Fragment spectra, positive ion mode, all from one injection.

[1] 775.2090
181.0497=999 <C9H9O4+>
457.1137=487 <C23H21O10+>
325.0716=261 <C18H13O6+>
379.0833=203
409.0919=180 <C22H17O8+>
403.0807=136 <C23H15O7+>
355.0808=122 <C19H15O7+>
337.0704=116 <C19H13O6+>
439.1018=112 <C23H19O9+>
421.0924=92 <C23H17O8+>
391.0818=92 <C22H15O7+>
607.1425=65
481.1109=53
361.0672=53
349.0723=49 <C20H13O6+>
613.1507=44
335.2899=44
367.0813=38
307.0601=37
661.1517=37
445.0917=36
234.8284=34
769.2617=31
ID: Ion C36H39O19+, likely [M+H]+ of C36H38O19; structure open. Likely class: Flavonoids. Retention 4.5 min.

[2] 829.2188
679.1658=999 <C34H31O15+ (C5H10O5 lost)>
733.1766=482 <C37H33O16+ (C2H8O4 lost)>
709.1763=457 <C35H33O16+ (C4H8O4 lost)>
793.1976=317 <C39H37O18+ (2 H2O lost)>
775.1885=276 <C39H35O17+ (3 H2O lost)>
763.1865=158 <C38H35O17+ (CH6O3 lost)>
811.2061=146 <C39H39O19+ (H2O lost)>
535.1231=89 <C28H23O11+>
517.1137=88 <C28H21O10+>
487.1031=88 <C27H19O9+>
757.1790=86 <C39H33O16+ (H8O4 lost)>
489.1182=75 <C27H21O9+>
505.1127=74 <C27H21O10+>
559.1223=68 <C30H23O11+>
583.1239=67
541.1126=56 <C30H21O10+>
601.1357=50 <C32H25O12+>
719.1901=46
513.1195=43 <C29H21O9+>
342.0732=41
745.1766=30
ID: Ion C39H41O20+, likely [M+H]+ of C39H40O20; structure open. Retention 4.6 min.

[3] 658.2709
209.0809=999 <C11H13O4+>
181.0860=176 <C10H13O3+>
177.0547=172 <C10H9O3+>
149.0598=119 <C9H9O2+>
153.0911=62 <C9H13O2+>
251.0917=62 <C13H15O5+>
93.0340=43 <C6H5O+>
191.0706=32
ID: Ion C30H44NO15+, likely [M+NH4]+ of C30H40O15; structure open. Retention 4.7 min.

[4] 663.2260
663.2261=999 <C30H40NaO15+ precursor>
232.0707=692 <C11H13NaO4+•>
215.0680=269 <C11H12NaO3+>
201.0370=260 <C6H10NaO6+>
233.0785=174 <C11H14NaO4+>
185.0425=98 <C6H10NaO5+>
113.0214=61 <C3H6NaO3+>
274.0817=60
395.1309=56 <C17H24NaO9+>
275.0891=50 <C13H16NaO5+>
193.0860=50 <C11H13O3+>
209.0808=47 <C11H13O4+>
483.1645=32 <C24H28NaO9+ (C6H12O6 lost)>
231.0625=30 <C11H12NaO4+>
203.0523=25
83.0109=24
453.1386=23
ID: Ion C30H40NaO15+, likely [M+Na]+ of C30H40O15; structure open. Retention 4.7 min.

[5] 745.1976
181.0497=999 <C9H9O4+>
427.1028=520 <C22H19O9+>
409.0921=392 <C22H17O8+>
391.0812=248 <C22H15O7+>
379.0815=205 <C21H15O7+>
325.0708=158 <C18H13O6+>
607.1452=115 <C31H27O13+ (C4H10O5 lost)>
355.0816=96 <C19H15O7+>
337.0706=77 <C19H13O6+>
349.0704=60 <C20H13O6+>
661.1544=52 <C34H29O14+ (CH8O4 lost)>
445.0989=44 <C18H21O13+>
511.1245=39
307.0599=39
481.1140=38
691.1671=38
457.0963=34
475.1021=33
ID: Ion C35H37O18+, likely [M+H]+ of C35H36O18; structure open. Likely class: Flavonoids. Retention 4.8 min.

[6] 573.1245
423.0711=999 <C22H15O9+ (C5H10O5 lost)>
477.0819=604 <C25H17O10+ (C2H8O4 lost)>
453.0818=355 <C23H17O10+ (C4H8O4 lost)>
501.0815=260 <C27H17O10+ (H8O4 lost)>
435.0708=247 <C23H15O9+ (C4H10O5 lost)>
519.0927=201 <C27H19O11+ (3 H2O lost)>
537.1027=174 <C27H21O12+ (2 H2O lost)>
507.0932=153 <C26H19O11+ (CH6O3 lost)>
489.0823=152 <C26H17O10+ (CH8O4 lost)>
463.1025=100 <C25H19O9+ (C2H6O5 lost)>
449.0885=53 <C24H17O9+ (C3H8O5 lost)>
555.1145=44 <C27H23O13+ (H2O lost)>
491.0999=39
483.0750=35
411.0699=34
121.0286=32
ID: The ion is C27H25O14+. Retention 4.8 min.

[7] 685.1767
427.1028=999 <C22H19O9+>
409.0919=833 <C22H17O8+>
121.0287=629 <C7H5O2+>
391.0807=611 <C22H15O7+>
379.0812=416 <C21H15O7+>
547.1240=346 <C29H23O11+ (C4H10O5 lost)>
325.0708=292 <C18H13O6+>
511.1234=221 <C26H23O11+ (C7H10O5 lost)>
601.1356=186 <C32H25O12+ (CH8O4 lost)>
631.1428=177
349.0700=174 <C20H13O6+>
337.0708=171 <C19H13O6+>
355.0806=157 <C19H15O7+>
481.1110=127
457.0994=110 <C19H21O13+>
493.1149=109 <C26H21O10+ (C7H12O6 lost)>
529.1141=103
475.1033=95 <C26H19O9+>
445.0998=78 <C18H21O13+>
433.0903=74
307.0602=68 <C18H11O5+>
403.0828=64 <C23H15O7+>
463.1022=64 <C25H19O9+>
361.0709=63 <C21H13O6+>
613.1313=56
223.0603=53 <C11H11O5+>
85.0290=52 <C4H5O2+>
295.0607=49 <C17H11O5+>
363.0852=43
439.1023=40 <C23H19O9+>
577.1373=39
649.1549=39
373.0712=34
415.0859=32
619.1489=30
ID: Ion C33H33O16+, likely [M+H]+ of C33H32O16; structure open. Likely class: Flavonoids. Retention 4.9 min.

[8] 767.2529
767.2510=999 <C37H44NaO16+ precursor>
572.1861=680 <C27H33NaO12+•>
419.1322=177 <C19H24NaO9+>
571.1776=125 <C27H32NaO12+ (C10H12O4 lost)>
573.1962=120
737.2371=43
557.1598=37
393.1299=36 <C21H22NaO6+>
363.1214=32 <C20H20NaO5+>
543.1846=31 <C26H32NaO11+>
558.2461=29
392.1211=27
410.1371=26
426.1946=26
337.0965=23
184.9766=23
371.1113=23
ID: Ion C37H44NaO16+, likely [M+Na]+ of C37H44O16; structure open. Likely class: 2-arylbenzofuran flavonoids. Retention 5.1 min.

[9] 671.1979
521.1446=999 <C28H25O10+ (C5H10O5 lost)>
575.1550=467 <C31H27O11+ (C2H8O4 lost)>
551.1553=441 <C29H27O11+ (C4H8O4 lost)>
635.1758=288 <C33H31O13+ (2 H2O lost)>
617.1649=269 <C33H29O12+ (3 H2O lost)>
605.1655=170 <C32H29O12+ (CH6O3 lost)>
599.1599=123
653.1869=109 <C33H33O14+ (H2O lost)>
561.1748=108 <C31H29O10+ (C2H6O5 lost)>
339.1230=75 <C20H19O5+>
587.1545=62 <C32H27O11+ (CH8O4 lost)>
337.0705=41 <C19H13O6+>
313.0700=39
379.0802=38
503.1320=37
589.1691=36
167.0709=33
ID: Ion C33H35O15+, likely [M+H]+ of C33H34O15; structure open. Retention 5.2 min.

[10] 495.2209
495.2196=999 <C23H36NaO10+ precursor>
451.2305=271 <C22H36NaO8+ (CO2 lost)>
333.1675=126 <C17H26NaO5+ (C6H10O5 lost)>
391.2085=97 <C20H32NaO6+ (C3H4O4 lost)>
203.0527=78 <C6H12NaO6+>
435.1996=34 <C21H32NaO8+ (C2H4O2 lost)>
271.1669=23 <C16H24NaO2+>
315.1568=21 <C17H24NaO4+ (C6H12O6 lost)>
335.3221=10
289.1776=9
ID: Ion C23H36NaO10+, likely [M+Na]+ of C23H36O10; structure open. Retention 5.2 min.

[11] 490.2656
233.1537=999 <C15H21O2+>
187.1484=531 <C14H19+>
159.1171=359 <C12H15+>
247.1703=272 <C16H23O2+>
219.1371=224
293.1752=130 <C17H25O4+ (C6H15NO6 lost)>
251.1637=119 <C15H23O3+>
335.3359=96
335.3700=88
275.1649=76
179.1074=69 <C11H15O2+>
119.0862=68 <C9H11+>
177.0913=64 <C11H13O2+>
205.1594=62 <C14H21O+>
191.1074=61 <C12H15O2+>
145.1018=60 <C11H13+>
82.9232=53
215.1420=53
135.0807=48 <C9H11O+>
287.7712=44
399.4149=44
315.8172=43
122.9285=42
271.7632=42
95.0863=41 <C7H11+>
256.8640=41
ID: Ion C23H40NO10+, likely [M+NH4]+ of C23H36O10; structure open. Likely class: Prenol lipids. Retention 5.3 min.

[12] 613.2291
191.0703=999 <C11H11O3+>
181.0496=749 <C9H9O4+>
151.0392=432 <C8H7O3+>
167.0702=258 <C9H11O3+>
263.0911=206 <C14H15O5+>
137.0599=170 <C8H9O2+>
387.1443=106 <C21H23O7+>
613.2306=81 <C32H37O12+ precursor>
385.1286=79 <C21H21O7+>
357.1323=75 <C20H21O6+>
335.3436=75
163.0753=72 <C10H11O2+>
225.0749=67
355.1185=61 <C20H19O6+>
313.0710=60 <C17H13O6+>
335.3101=58
233.0812=55 <C13H13O4+>
417.1544=54 <C22H25O8+ (C10H12O4 lost)>
205.0868=50 <C12H13O3+>
235.0968=47 <C13H15O4+>
335.3780=47
563.2453=43
153.0551=43 <C8H9O3+>
111.9884=40
203.0701=40 <C12H11O3+>
101.8524=40
149.0803=35
129.0221=35
ID: Ion C32H37O12+, likely [M+H]+ of C32H36O12; structure open. Likely class: Furanoid lignans. Retention 5.3 min.

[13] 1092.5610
469.3317=999 <C30H45O4+>
163.0604=316 <C6H11O5+>
451.3214=289 <C30H43O3+>
115.0392=246 <C5H7O3+>
295.1027=228 <C11H19O9+>
97.0290=174 <C5H5O2+>
145.0495=142 <C6H9O4+>
601.3710=138
127.0390=124 <C6H7O3+>
85.0291=109 <C4H5O2+>
241.0700=95 <C11H13O6+>
259.0813=82 <C11H15O7+>
91.0395=58 <C3H7O3+>
133.0499=57 <C5H9O4+>
365.2482=46 <C25H33O2+>
325.1125=45 <C12H21O10+>
87.0135=31
ID: Ion C52H86NO23+, likely [M+NH4]+ of C52H82O23; structure open. Likely class: Prenol lipids. Retention 5.3 min.
Structure candidates for C52H82O23 [M+NH4]+, most likely first: CC1(C=O)CCC23C(=O)OC4(CCC5C6(C)CCC(OC7OCC(OC8OC(CO)C(O)C(O)C8OC8OCC(O)C(O)C8O)C(O)C7OC7OC(CO)C(O)C(O)C7O)C(C)(C)C6CCC5(C)C4(C)CC2O)C3C1 0.21; not listed 0.79

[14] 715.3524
715.3511=999 <C40H48FN4O7+ precursor>
487.2137=115
469.2021=110
697.3386=36 <C40H46FN4O6+ (H2O lost)>
477.9577=28
671.3354=27 <C39H46FN3O6+•>
502.6667=21
82.8852=20
ID: Formula only (level 4): C40H47FN4O7, [M+H]+. Retention 5.4 min.

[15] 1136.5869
471.3483=999 <C30H47O4+>
453.3365=781 <C30H45O3+>
175.0602=668 <C7H11O5+>
435.3264=367 <C30H43O2+>
115.0393=295 <C5H7O3+>
381.2792=270 <C26H37O2+>
85.0291=254 <C4H5O2+>
97.0289=249 <C5H5O2+>
127.0392=193 <C6H7O3+>
163.0602=190 <C6H11O5+>
157.0497=177 <C7H9O4+>
179.1067=160 <C11H15O2+>
295.1032=137 <C11H19O9+>
335.3593=123
765.4473=115 <C34H69O18+>
335.3931=108
746.3187=86
363.2692=78 <C26H35O+>
335.3225=77
145.0497=76 <C6H9O4+>
123.0806=72 <C8H11O+>
639.2535=71
241.0691=67
188.0234=62
585.3811=62
84.9983=62
474.1283=61
262.3119=56
164.0879=56
ID: Ion C54H90NO24+, likely [M+NH4]+ of C54H86O24; structure open. Retention 5.5 min.

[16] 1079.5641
313.2526=999 <C22H33O+>
295.2422=718 <C22H31+>
455.3521=510 <C30H47O3+>
437.3417=339 <C30H45O2+>
163.0601=230 <C6H11O5+>
473.3625=171 <C30H49O4+>
115.0393=170 <C5H7O3+>
97.0289=153 <C5H5O2+>
145.0496=136 <C6H9O4+>
295.1028=135 <C11H19O9+>
85.0290=98 <C4H5O2+>
127.0391=93 <C6H7O3+>
351.2682=82 <C25H35O+>
419.3308=78 <C30H43O+>
323.2731=73 <C24H35+>
91.0394=70 <C3H7O3+>
187.1482=62 <C14H19+>
241.0706=57 <C11H13O6+>
121.1012=56 <C9H13+>
173.1326=48 <C13H17+>
133.0496=46 <C5H9O4+>
259.0810=43 <C11H15O7+>
95.0860=38
141.0910=36
159.1015=35
161.1322=35
185.1321=33
369.2790=32
341.2830=32
147.1167=32
145.1012=31
ID: The ion is C52H87O23+. Retention 5.5 min.

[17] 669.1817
427.1024=999 <C22H19O9+>
409.0918=841 <C22H17O8+>
391.0818=697 <C22H15O7+>
105.0339=656 <C7H5O+>
379.0818=469 <C21H15O7+>
531.1283=387 <C29H23O10+ (C4H10O5 lost)>
325.0706=379 <C18H13O6+>
615.1490=297 <C33H27O12+ (3 H2O lost)>
585.1366=248
349.0703=209 <C20H13O6+>
355.0809=180 <C19H15O7+>
337.0711=177 <C19H13O6+>
597.1450=148
361.0726=140
513.1166=118
307.0609=104 <C18H11O5+>
603.1494=102 <C32H27O12+ (CH6O3 lost)>
403.0806=95 <C23H15O7+>
433.0898=93
421.0940=93 <C23H17O8+>
415.0798=78
579.1407=77
363.0865=74 <C21H15O6+>
366.8981=73
669.1838=72 <C33H33O15+ precursor>
165.0914=58 <C10H13O2+>
158.9502=54
ID: Ion C33H33O15+, likely [M+H]+ of C33H32O15; structure open. Likely class: Flavonoids. Retention 5.5 min.

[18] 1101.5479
115.0393=999 <C5H7O3+>
453.3365=820 <C30H45O3+>
179.1067=801 <C11H15O2+>
381.2783=796
97.0289=713 <C5H5O2+>
1101.5493=595 <C52H86NaO23+ precursor>
109.0651=572 <C7H9O+>
435.3259=532 <C30H43O2+>
363.2683=508 <C26H35O+>
175.0603=497 <C7H11O5+>
85.0289=382 <C4H5O2+>
163.0602=373 <C6H11O5+>
145.0497=294 <C6H9O4+>
273.2224=294 <C19H29O+>
197.1172=288 <C11H17O3+>
471.3467=280
127.0393=275 <C6H7O3+>
255.2099=234
837.4204=223
627.3879=180
91.0393=179 <C3H7O3+>
241.0700=151 <C11H13O6+>
271.2052=126 <C19H27O+>
133.0496=117 <C5H9O4+>
123.0809=113 <C8H11O+>
295.1029=107 <C11H19O9+>
137.0965=92 <C9H13O+>
259.0809=84 <C11H15O7+>
175.1129=82 <C12H15O+>
253.1952=78 <C19H25+>
229.1590=77 <C16H21O+>
83.0495=77 <C5H7O+>
177.1276=72 <C12H17O+>
159.1167=70 <C12H15+>
95.0495=67 <C6H7O+>
187.1481=67 <C14H19+>
ID: The ion is C52H86NaO23+. Another ion of the same compound would help confirm this. Retention 5.5 min.

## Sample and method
Organism: Ratibida pinnata
Mass spectrometer: Orbitrap Fusion
Material: stem
Setting: botanical garden, adult live plants
Title: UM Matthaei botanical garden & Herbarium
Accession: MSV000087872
